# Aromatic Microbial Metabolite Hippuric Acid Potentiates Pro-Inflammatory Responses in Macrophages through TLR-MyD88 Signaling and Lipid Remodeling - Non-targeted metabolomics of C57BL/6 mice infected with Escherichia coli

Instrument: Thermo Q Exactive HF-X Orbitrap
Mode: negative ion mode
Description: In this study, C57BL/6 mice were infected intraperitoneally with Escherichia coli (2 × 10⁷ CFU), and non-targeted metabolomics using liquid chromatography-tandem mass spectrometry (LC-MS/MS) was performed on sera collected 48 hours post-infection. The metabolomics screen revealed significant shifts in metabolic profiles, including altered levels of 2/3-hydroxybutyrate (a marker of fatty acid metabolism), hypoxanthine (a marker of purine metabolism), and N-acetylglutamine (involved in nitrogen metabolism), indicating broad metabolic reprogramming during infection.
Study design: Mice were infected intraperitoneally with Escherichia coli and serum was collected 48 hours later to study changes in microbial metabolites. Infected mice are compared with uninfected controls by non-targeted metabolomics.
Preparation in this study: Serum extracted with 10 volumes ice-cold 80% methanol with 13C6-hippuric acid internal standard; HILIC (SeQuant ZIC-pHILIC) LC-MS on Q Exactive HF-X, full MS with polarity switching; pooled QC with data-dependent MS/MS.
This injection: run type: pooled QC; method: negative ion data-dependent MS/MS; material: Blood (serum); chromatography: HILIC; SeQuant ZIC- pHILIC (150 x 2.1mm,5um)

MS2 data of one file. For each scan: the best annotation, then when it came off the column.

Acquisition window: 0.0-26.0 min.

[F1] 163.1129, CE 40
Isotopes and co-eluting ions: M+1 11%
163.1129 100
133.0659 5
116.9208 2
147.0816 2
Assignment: Likely formula C11H16O ([M-H]-, ion C11H15O-). (p = 0.99). RT 19.4 min.
Peak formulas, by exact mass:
133.0659 C9H9O- (loss of C2H6)
147.0816 C10H11O- (loss of CH4)
163.1129 precursor
Candidates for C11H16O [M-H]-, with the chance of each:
4-tert-Amylphenol, CCC(C)(C)c1ccc(O)cc1: 0.16
3-butan-2-yl-4-methylphenol, CCC(C)c1cc(O)ccc1C: 0.04
4-butan-2-yl-2-methylphenol, CCC(C)c1ccc(O)c(C)c1: 0.03
4-butan-2-yl-3-methylphenol, CCC(C)c1ccc(O)cc1C: 0.03
none of these: 0.74

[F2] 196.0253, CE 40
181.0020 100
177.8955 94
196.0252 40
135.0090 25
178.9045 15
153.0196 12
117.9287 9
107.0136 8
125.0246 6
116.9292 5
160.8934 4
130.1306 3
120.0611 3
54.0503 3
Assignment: Likely formula C8H7NO5 ([M-H]-, ion C8H6NO5-). Class: Benzene and substituted derivatives. (p = 1.00). RT 21.2 min.
Peak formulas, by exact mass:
125.0246 C6H5O3- (loss of C2HNO2)
153.0196 C7H5O4- (loss of HNCO)
196.0252 precursor
Candidates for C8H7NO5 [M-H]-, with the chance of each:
5-Nitrovanillin, COc1cc(C=O)cc([N+](=O)[O-])c1O: 0.60
(4-hydroxy-3-methoxyphenyl)-nitromethanone, COc1cc(C(=O)[N+](=O)[O-])ccc1O: 0.03
none of these: 0.37

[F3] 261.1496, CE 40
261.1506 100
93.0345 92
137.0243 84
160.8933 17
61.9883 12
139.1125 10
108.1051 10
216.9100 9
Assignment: Composition C16H21O3-; not identified further. Class: Benzene and substituted derivatives. (p = 1.00). RT 19.9 min.
Peak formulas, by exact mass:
93.0345 C6H5O- (loss of C10H16O2)
137.0243 C7H5O3- (loss of C9H16)
139.1125 C9H15O- (loss of C7H6O2)
261.1506 precursor

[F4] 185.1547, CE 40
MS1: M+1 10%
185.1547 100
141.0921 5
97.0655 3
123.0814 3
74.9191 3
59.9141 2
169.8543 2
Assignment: Composition C11H21O2-; not identified further. (p = 0.92). RT 22.3 min.
Peak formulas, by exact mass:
97.0655 C6H9O- (loss of C5H12O)
123.0814 C8H11O- (loss of C3H10O)
141.0921 C8H13O2- (loss of C3H8)
185.1547 precursor

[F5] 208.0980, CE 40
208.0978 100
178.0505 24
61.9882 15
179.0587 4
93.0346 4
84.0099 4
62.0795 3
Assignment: Composition C11H14NO3-; not identified further. (p = 0.99). RT 19.1 min.
Peak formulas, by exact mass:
84.0099 C3H2NO2- (loss of C8H12O)
93.0346 C6H5O- (loss of C5H9NO2)
178.0505 C9H8NO3- (loss of C2H6)
179.0587 C9H9NO3-•
208.0978 precursor

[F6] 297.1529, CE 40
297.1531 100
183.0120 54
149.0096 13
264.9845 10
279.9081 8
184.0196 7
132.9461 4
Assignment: Composition C16H25O3S-; not identified further. Class: Benzene and substituted derivatives. (p = 0.97). RT 24.3 min.
Peak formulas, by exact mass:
183.0120 C8H7O3S- (loss of C8H18)
184.0196 C8H8O3S-•
297.1531 precursor

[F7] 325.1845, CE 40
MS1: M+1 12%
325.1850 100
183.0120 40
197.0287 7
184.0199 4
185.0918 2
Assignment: Likely formula C18H30O3S ([M-H]-, ion C18H29O3S-). Class: Benzene and substituted derivatives. (p = 0.99). RT 20.6 min.
Peak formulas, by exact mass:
183.0120 C8H7O3S- (loss of C10H22)
184.0199 C8H8O3S-•
197.0287 C9H9O3S- (loss of C9H20)
325.1850 precursor
Candidates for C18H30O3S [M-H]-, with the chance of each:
4-dodecan-3-ylbenzenesulfonic acid, CCCCCCCCCC(CC)c1ccc(S(=O)(=O)O)cc1: 0.09
4-dodecan-6-ylbenzenesulfonic acid, CCCCCCC(CCCCC)c1ccc(S(=O)(=O)O)cc1: 0.09
4-dodecan-2-ylbenzenesulfonic acid, CCCCCCCCCCC(C)c1ccc(S(=O)(=O)O)cc1: 0.06
Dodecylbenzenesulfonic acid, CCCCCCCCCCCCc1ccc(S(=O)(=O)O)cc1: 0.05
none of these: 0.71

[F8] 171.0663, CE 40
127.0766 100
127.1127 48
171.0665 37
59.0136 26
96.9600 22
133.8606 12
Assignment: Composition C8H11O4-; not identified further. (p = 1.00). RT 20.8 min.
Peak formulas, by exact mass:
59.0136 C2H3O2- (loss of C6H8O2)
127.0766 C7H11O2- (loss of CO2)
171.0665 precursor

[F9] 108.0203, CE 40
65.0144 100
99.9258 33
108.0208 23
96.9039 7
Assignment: Likely formula C4H3N3O ([M-H]-, ion C4H2N3O-). (p = 0.92). RT 19.4 min.
Peak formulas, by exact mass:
65.0144 C3HN2- (loss of HNCO)
108.0208 precursor

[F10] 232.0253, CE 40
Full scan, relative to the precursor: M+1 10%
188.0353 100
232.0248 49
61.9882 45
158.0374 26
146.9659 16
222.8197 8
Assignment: Composition C11H6NO5-; not identified further. (p = 0.99). RT 20.1 min.
Peak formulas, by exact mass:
158.0374 C10H6O2-•
188.0353 C10H6NO3- (loss of CO2)
232.0248 precursor
